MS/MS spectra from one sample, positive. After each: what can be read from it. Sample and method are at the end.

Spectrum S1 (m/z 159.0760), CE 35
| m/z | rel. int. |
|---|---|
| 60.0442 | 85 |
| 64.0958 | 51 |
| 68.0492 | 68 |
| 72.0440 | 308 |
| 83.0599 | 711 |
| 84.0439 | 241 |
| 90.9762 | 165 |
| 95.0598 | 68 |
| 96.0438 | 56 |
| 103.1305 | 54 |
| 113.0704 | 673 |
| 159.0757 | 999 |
Formula C6H10N2O3, ion [M+H]+. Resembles 5-hydroxyectoine (CC1=NC(C(=O)O)C(O)CN1) but not peak for peak; possibly an isomer. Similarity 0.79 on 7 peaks. RT = 10.3 min.
Peak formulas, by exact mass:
m/z 60.0442 C2H6NO+
m/z 72.0440 C3H6NO+
m/z 83.0599 C4H7N2+
m/z 84.0439 C4H6NO+
m/z 95.0598 C5H7N2+
m/z 96.0438 C5H6NO+
m/z 113.0704 C5H9N2O+
m/z 159.0757 precursor

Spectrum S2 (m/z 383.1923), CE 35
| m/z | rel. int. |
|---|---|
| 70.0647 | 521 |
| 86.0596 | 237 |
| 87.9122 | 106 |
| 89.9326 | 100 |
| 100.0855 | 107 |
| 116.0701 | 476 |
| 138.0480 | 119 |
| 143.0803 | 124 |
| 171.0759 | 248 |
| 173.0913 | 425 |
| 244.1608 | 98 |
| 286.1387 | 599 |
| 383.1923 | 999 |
C17H27N4O6+; most likely C17H26N4O6 as [M+H]+. No structure assigned. (p = 0.94). RT = 10.3 min.
Peak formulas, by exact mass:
m/z 70.0647 C4H8N+
m/z 86.0596 C4H8NO+
m/z 100.0855 C4H10N3+
m/z 116.0701 C5H10NO2+
m/z 143.0803 C6H11N2O2+
m/z 171.0759 C7H11N2O3+
m/z 173.0913 C7H13N2O3+
m/z 286.1387 C12H20N3O5+
m/z 383.1923 precursor
Ranked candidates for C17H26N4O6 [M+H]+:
O=C(O)C1CCCN1C(=O)CNC(=O)C1CC(O)CN1C(=O)C1CCCN1 (in silico) (20%)
not listed (80%)

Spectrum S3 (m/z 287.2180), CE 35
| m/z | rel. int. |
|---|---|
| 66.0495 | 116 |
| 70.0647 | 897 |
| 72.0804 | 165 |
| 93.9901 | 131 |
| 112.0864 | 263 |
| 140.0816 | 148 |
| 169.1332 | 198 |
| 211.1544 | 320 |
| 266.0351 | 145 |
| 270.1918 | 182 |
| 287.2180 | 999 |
C12H27N6O2+; most likely C12H26N6O2 as [M+H]+. No structure assigned. Likely class: Carboxylic acids and derivatives. (p = 0.95). RT = 10.3 min.
Peak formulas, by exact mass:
m/z 70.0647 C4H8N+
m/z 72.0804 C4H10N+
m/z 112.0864 C5H10N3+
m/z 140.0816 C6H10N3O+
m/z 169.1332 C9H17N2O+
m/z 211.1544 C10H19N4O+
m/z 270.1918 C12H24N5O2+
m/z 287.2180 precursor
Ranked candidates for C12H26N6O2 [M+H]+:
CNC(=O)C(NC(=O)C(N)CCCN=C(N)N)C(C)C (in silico) (16%)
not listed (84%)

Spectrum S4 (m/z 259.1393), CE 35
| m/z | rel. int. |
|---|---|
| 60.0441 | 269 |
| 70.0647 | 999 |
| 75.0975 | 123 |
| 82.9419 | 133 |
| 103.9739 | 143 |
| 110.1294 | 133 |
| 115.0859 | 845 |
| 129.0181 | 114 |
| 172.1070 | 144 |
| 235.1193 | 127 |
The ion is C10H19N4O4+. (p = 0.90). RT = 10.3 min.
Peak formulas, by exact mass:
m/z 60.0441 C2H6NO+
m/z 70.0647 C4H8N+
m/z 115.0859 C5H11N2O+
m/z 172.1070 C7H14N3O2+

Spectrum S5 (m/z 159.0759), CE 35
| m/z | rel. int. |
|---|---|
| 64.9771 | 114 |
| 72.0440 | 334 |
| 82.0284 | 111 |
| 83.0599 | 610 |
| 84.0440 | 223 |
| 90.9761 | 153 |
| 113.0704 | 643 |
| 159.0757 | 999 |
C6H10N2O3, seen as [M+H]+; assigned to 5-hydroxyectoine, CC1=NC(C(=O)O)C(O)CN1. Likely class: Carboxylic acids and derivatives. (p = 0.90). RT = 10.3 min.
Peak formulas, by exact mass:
m/z 72.0440 C3H6NO+
m/z 82.0284 C4H4NO+
m/z 83.0599 C4H7N2+
m/z 84.0440 C4H6NO+
m/z 113.0704 C5H9N2O+
m/z 159.0757 precursor
Ranked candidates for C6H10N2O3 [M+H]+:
5-hydroxyectoine, CC1=NC(C(=O)O)C(O)CN1 (90%)
not listed (10%)

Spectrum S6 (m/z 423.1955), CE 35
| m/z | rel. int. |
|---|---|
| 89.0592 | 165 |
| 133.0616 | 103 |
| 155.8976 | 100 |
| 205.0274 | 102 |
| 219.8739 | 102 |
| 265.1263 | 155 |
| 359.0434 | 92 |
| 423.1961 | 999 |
Unknown. RT = 10.4 min

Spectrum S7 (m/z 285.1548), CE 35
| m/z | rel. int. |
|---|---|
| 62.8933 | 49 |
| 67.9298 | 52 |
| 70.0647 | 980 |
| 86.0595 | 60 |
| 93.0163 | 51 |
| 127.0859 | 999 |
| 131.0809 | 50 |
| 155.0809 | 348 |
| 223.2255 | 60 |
The ion is C12H21N4O4+. May be an in-source fragment. (p = 1.00). RT = 10.4 min.
Peak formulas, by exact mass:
m/z 70.0647 C4H8N+
m/z 86.0595 C4H8NO+
m/z 127.0859 C6H11N2O+
m/z 131.0809 C5H11N2O2+
m/z 155.0809 C7H11N2O2+

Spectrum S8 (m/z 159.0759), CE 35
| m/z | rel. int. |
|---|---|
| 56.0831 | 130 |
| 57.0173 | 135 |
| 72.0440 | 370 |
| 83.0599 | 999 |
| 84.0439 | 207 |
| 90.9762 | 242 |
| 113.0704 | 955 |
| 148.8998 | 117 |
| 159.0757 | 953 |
C6H11N2O3+; most likely C6H10N2O3 as [M+H]+. No structure assigned. (p = 0.94). RT = 10.4 min.
Peak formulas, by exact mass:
m/z 72.0440 C3H6NO+
m/z 83.0599 C4H7N2+
m/z 84.0439 C4H6NO+
m/z 113.0704 C5H9N2O+
m/z 159.0757 precursor
Ranked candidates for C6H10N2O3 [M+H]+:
5-hydroxyectoine, CC1=NC(C(=O)O)C(O)CN1 (43%)
not listed (57%)

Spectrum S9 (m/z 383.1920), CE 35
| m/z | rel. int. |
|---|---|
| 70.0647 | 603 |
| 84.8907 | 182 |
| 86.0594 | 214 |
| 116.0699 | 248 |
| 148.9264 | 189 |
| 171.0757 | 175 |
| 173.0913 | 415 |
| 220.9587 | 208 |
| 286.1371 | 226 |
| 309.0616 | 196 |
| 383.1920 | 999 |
C17H27N4O6+; most likely C17H26N4O6 as [M+H]+. No structure assigned. (p = 0.92). RT = 10.4 min.
Peak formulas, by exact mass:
m/z 70.0647 C4H8N+
m/z 86.0594 C4H8NO+
m/z 116.0699 C5H10NO2+
m/z 171.0757 C7H11N2O3+
m/z 173.0913 C7H13N2O3+
m/z 286.1371 C12H20N3O5+
m/z 383.1920 precursor
Ranked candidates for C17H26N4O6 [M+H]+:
O=C(O)C1CCCN1C(=O)CNC(=O)C1CC(O)CN1C(=O)C1CCCN1 (in silico) (20%)
not listed (80%)

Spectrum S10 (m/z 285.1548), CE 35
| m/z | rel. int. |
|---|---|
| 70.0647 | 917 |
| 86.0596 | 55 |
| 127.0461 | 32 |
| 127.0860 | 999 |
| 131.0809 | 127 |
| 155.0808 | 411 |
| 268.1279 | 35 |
The ion is C12H21N4O4+. Likely class: Carboxylic acids and derivatives. May be an in-source fragment. (p = 1.00). RT = 10.4 min.
Peak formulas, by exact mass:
m/z 70.0647 C4H8N+
m/z 86.0596 C4H8NO+
m/z 127.0860 C6H11N2O+
m/z 131.0809 C5H11N2O2+
m/z 155.0808 C7H11N2O2+

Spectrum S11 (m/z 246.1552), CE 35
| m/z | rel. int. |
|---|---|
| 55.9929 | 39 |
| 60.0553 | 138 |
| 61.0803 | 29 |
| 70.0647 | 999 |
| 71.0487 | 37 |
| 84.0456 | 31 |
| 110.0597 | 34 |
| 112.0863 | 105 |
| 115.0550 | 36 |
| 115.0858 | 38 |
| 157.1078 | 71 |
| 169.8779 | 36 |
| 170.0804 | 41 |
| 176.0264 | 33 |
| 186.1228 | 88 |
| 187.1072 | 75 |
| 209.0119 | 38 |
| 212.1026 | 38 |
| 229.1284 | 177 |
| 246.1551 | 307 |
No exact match. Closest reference: Arginine, N=C(N)NCCCC(N)C(=O)O ([M+H]+ 175.1190), shifted by +71.0371 (+C3H5NO). Ion C9H20N5O3+, neutral C9H19N5O3. The formula is firmer than the structure. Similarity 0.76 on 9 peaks. RT = 10.5 min.
Peak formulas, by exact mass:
m/z 70.0647 C4H8N+
m/z 71.0487 C4H7O+
m/z 112.0863 C5H10N3+
m/z 115.0858 C5H11N2O+
m/z 157.1078 C6H13N4O+
m/z 186.1228 C8H16N3O2+
m/z 187.1072 C8H15N2O3+
m/z 229.1284 C9H17N4O3+
m/z 246.1551 precursor

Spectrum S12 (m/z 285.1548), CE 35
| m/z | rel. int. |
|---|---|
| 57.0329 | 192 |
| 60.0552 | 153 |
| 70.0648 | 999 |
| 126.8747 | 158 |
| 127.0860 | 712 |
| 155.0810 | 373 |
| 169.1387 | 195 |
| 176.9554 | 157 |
C12H21N4O4+; most likely C12H20N4O4 as [M+H]+. No structure assigned. (p = 0.96). RT = 10.5 min.
Peak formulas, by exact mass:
m/z 57.0329 C3H5O+
m/z 70.0648 C4H8N+
m/z 127.0860 C6H11N2O+
m/z 155.0810 C7H11N2O2+
Ranked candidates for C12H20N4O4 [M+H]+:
NCC(=O)N1CCCC1C(=O)N1CC(O)CC1C(N)=O (in silico) (14%)
not listed (86%)

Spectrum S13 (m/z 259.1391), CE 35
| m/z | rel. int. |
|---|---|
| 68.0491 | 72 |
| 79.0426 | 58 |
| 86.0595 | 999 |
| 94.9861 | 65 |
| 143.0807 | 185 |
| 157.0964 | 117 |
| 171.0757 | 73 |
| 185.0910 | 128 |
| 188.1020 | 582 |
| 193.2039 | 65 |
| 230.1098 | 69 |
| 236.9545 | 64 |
C10H19N4O4+; most likely C10H18N4O4 as [M+H]+. No structure assigned. Likely class: Carboxylic acids and derivatives. (p = 0.99). RT = 10.5 min.
Peak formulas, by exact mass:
m/z 68.0491 C4H6N+
m/z 86.0595 C4H8NO+
m/z 143.0807 C6H11N2O2+
m/z 157.0964 C7H13N2O2+
m/z 171.0757 C7H11N2O3+
m/z 185.0910 C8H13N2O3+
m/z 188.1020 C7H14N3O3+
Ranked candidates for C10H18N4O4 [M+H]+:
CC(N)C(=O)N1CC(O)CC1C(=O)NCC(N)=O (in silico) (23%)
not listed (77%)

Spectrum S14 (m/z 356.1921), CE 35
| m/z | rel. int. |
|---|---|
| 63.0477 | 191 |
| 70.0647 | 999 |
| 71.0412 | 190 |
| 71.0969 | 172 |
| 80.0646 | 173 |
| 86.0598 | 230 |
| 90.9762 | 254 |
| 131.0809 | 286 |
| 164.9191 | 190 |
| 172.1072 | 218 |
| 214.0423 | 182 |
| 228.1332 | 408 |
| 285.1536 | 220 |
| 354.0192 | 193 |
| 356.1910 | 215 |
C15H26N5O5+; most likely C15H25N5O5 as [M+H]+. No structure assigned. Likely class: Polypeptides. (p = 0.90). RT = 10.6 min.
Peak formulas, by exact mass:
m/z 70.0647 C4H8N+
m/z 86.0598 C4H8NO+
m/z 131.0809 C5H11N2O2+
m/z 172.1072 C7H14N3O2+
m/z 228.1332 C10H18N3O3+
m/z 285.1536 C12H21N4O4+
m/z 356.1910 precursor

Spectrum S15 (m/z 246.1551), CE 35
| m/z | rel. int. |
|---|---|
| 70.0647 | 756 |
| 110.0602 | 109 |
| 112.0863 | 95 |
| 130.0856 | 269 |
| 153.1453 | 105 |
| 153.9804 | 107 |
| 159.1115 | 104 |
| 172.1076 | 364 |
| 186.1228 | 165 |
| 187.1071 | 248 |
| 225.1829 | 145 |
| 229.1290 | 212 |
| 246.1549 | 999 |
C9H20N5O3+; most likely C9H19N5O3 as [M+H]+. No structure assigned. Likely class: Carboxylic acids and derivatives. (p = 0.84). RT = 10.6 min.
Peak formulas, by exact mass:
m/z 70.0647 C4H8N+
m/z 110.0602 C6H8NO+
m/z 112.0863 C5H10N3+
m/z 130.0856 C6H12NO2+
m/z 159.1115 C7H15N2O2+
m/z 172.1076 C7H14N3O2+
m/z 186.1228 C8H16N3O2+
m/z 187.1071 C8H15N2O3+
m/z 229.1290 C9H17N4O3+
m/z 246.1549 precursor

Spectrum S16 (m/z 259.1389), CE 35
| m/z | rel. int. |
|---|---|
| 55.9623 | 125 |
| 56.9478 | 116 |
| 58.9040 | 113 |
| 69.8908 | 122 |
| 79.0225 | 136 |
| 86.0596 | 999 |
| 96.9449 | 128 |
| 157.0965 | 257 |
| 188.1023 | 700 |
C10H19N4O4+; most likely C10H18N4O4 as [M+H]+. No structure assigned. Likely class: Carboxylic acids and derivatives. (p = 0.95). RT = 10.6 min.
Peak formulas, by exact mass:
m/z 86.0596 C4H8NO+
m/z 157.0965 C7H13N2O2+
m/z 188.1023 C7H14N3O3+
Ranked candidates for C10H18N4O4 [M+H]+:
CC(N)C(=O)N1CC(O)CC1C(=O)NCC(N)=O (in silico) (23%)
not listed (77%)

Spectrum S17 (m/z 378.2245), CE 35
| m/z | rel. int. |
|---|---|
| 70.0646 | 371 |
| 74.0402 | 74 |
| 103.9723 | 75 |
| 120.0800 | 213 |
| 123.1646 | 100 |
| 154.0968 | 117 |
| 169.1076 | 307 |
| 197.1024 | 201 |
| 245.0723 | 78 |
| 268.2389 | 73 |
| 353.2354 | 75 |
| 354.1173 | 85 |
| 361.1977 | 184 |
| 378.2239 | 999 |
C17H28N7O3+; most likely C17H27N7O3 as [M+H]+. No structure assigned. (p = 0.91). RT = 10.6 min.
Peak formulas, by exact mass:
m/z 70.0646 C4H8N+
m/z 120.0800 C8H10N+
m/z 154.0968 C7H12N3O+
m/z 169.1076 C7H13N4O+
m/z 197.1024 C8H13N4O2+
m/z 361.1977 C17H25N6O3+
m/z 378.2239 precursor
Ranked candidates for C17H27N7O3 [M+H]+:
N=C(N)NCCCC(N)C(=O)NCC(=O)NC(Cc1ccccc1)C(N)=O (in silico) (14%)
not listed (86%)

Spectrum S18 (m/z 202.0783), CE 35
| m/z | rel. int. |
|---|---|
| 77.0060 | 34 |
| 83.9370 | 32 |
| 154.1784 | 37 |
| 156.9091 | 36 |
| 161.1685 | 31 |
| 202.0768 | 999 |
No confident match or formula. RT = 10.6 min

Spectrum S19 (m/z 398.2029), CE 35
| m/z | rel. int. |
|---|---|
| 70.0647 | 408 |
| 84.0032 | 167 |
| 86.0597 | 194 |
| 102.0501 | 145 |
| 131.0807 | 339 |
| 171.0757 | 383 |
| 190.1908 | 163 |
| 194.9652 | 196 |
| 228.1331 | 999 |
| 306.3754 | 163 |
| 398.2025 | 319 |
C17H28N5O6+; most likely C17H27N5O6 as [M+H]+. No structure assigned. Likely class: Carboxylic acids and derivatives. (p = 0.94). RT = 10.6 min.
Peak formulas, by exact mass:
m/z 70.0647 C4H8N+
m/z 86.0597 C4H8NO+
m/z 131.0807 C5H11N2O2+
m/z 171.0757 C7H11N2O3+
m/z 190.1908 C9H24N3O+
m/z 228.1331 C10H18N3O3+
m/z 398.2025 precursor

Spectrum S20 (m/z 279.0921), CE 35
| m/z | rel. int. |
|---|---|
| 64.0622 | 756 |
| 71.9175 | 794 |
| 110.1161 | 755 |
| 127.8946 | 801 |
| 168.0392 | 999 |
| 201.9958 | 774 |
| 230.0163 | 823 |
Unknown. RT = 10.7 min

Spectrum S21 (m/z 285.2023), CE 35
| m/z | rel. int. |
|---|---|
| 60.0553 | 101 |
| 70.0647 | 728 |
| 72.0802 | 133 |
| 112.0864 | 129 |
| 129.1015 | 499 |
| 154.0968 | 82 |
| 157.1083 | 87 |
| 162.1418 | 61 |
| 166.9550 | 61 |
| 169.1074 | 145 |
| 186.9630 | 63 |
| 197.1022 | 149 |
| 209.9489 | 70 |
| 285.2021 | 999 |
C12H25N6O2+; most likely C12H24N6O2 as [M+H]+. No structure assigned. Likely class: Carboxylic acids and derivatives. (p = 0.98). RT = 10.8 min.
Peak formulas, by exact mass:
m/z 70.0647 C4H8N+
m/z 72.0802 C4H10N+
m/z 112.0864 C5H10N3+
m/z 129.1015 C6H13N2O+
m/z 154.0968 C7H12N3O+
m/z 157.1083 C6H13N4O+
m/z 169.1074 C7H13N4O+
m/z 197.1022 C8H13N4O2+
m/z 285.2021 precursor
Ranked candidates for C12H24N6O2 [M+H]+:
NC(N)=NCCCC(N)C(=O)NCC(=O)N1CCCC1 (in silico) (22%)
not listed (78%)

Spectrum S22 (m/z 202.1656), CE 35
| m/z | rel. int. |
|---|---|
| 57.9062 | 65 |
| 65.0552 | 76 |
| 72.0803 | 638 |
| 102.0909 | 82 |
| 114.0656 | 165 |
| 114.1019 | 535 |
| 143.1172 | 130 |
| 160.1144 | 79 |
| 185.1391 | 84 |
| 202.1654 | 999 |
C8H20N5O+; most likely C8H19N5O as [M+H]+. No structure assigned. Likely class: Carboxylic acids and derivatives. (p = 0.96). RT = 10.8 min.
Peak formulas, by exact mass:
m/z 72.0803 C4H10N+
m/z 102.0909 C5H12NO+
m/z 114.0656 C4H8N3O+
m/z 114.1019 C5H12N3+
m/z 143.1172 C7H15N2O+
m/z 185.1391 C8H17N4O+
m/z 202.1654 precursor
Ranked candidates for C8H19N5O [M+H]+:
N=C(N)NCCCCNC(=O)CCN (in silico) (6%)
2-amino-N-[4-(diaminomethylideneamino)butyl]propanamide, CC(N)C(=O)NCCCCN=C(N)N (in silico) (4%)
CNCC(=O)NCCCCNC(=N)N (in silico) (4%)
not listed (86%)

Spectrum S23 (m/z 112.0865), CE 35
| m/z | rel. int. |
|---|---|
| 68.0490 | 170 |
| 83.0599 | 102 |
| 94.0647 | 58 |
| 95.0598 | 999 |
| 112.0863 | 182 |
C5H9N3, seen as [M+H]+; assigned to Histamine, NCCc1c[nH]cn1. Likely class: Organonitrogen compounds. (p = 0.97). RT = 10.9 min.
Peak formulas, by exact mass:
m/z 68.0490 C4H6N+
m/z 83.0599 C4H7N2+
m/z 95.0598 C5H7N2+
m/z 112.0863 precursor
Ranked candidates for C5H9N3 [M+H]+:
Histamine, NCCc1c[nH]cn1 (97%)
not listed (3%)

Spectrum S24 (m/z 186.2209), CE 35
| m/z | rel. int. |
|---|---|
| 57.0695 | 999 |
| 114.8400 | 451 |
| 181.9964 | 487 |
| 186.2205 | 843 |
The ion is C12H28N+. Likely class: Organonitrogen compounds. (p = 0.98). RT = 10.9 min.
Peak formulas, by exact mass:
m/z 57.0695 C4H9+
m/z 186.2205 precursor

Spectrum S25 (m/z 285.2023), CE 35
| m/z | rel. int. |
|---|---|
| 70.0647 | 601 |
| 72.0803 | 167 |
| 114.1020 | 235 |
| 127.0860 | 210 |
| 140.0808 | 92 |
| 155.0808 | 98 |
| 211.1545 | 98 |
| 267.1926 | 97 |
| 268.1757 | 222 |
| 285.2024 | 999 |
C12H25N6O2+; most likely C12H24N6O2 as [M+H]+. No structure assigned. Likely class: Carboxylic acids and derivatives. (p = 1.00). RT = 11.0 min.
Peak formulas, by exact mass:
m/z 70.0647 C4H8N+
m/z 72.0803 C4H10N+
m/z 114.1020 C5H12N3+
m/z 127.0860 C6H11N2O+
m/z 140.0808 C6H10N3O+
m/z 155.0808 C7H11N2O2+
m/z 211.1545 C10H19N4O+
m/z 268.1757 C12H22N5O2+
m/z 285.2024 precursor
Ranked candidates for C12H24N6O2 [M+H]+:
N=C(N)NCCCCNC(=O)C1CCCN1C(=O)CN (in silico) (22%)
not listed (78%)

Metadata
Organism or sample type: Homo sapiens
Acquired on: Obitrap ID-X Tribrid
Decomposition stage: Skeletonised
Time: 834 days post-mortem
Material: tibial bone
Clinical group: deceased body donor
Method: HILIC, positive ESI, metabolomics
Title: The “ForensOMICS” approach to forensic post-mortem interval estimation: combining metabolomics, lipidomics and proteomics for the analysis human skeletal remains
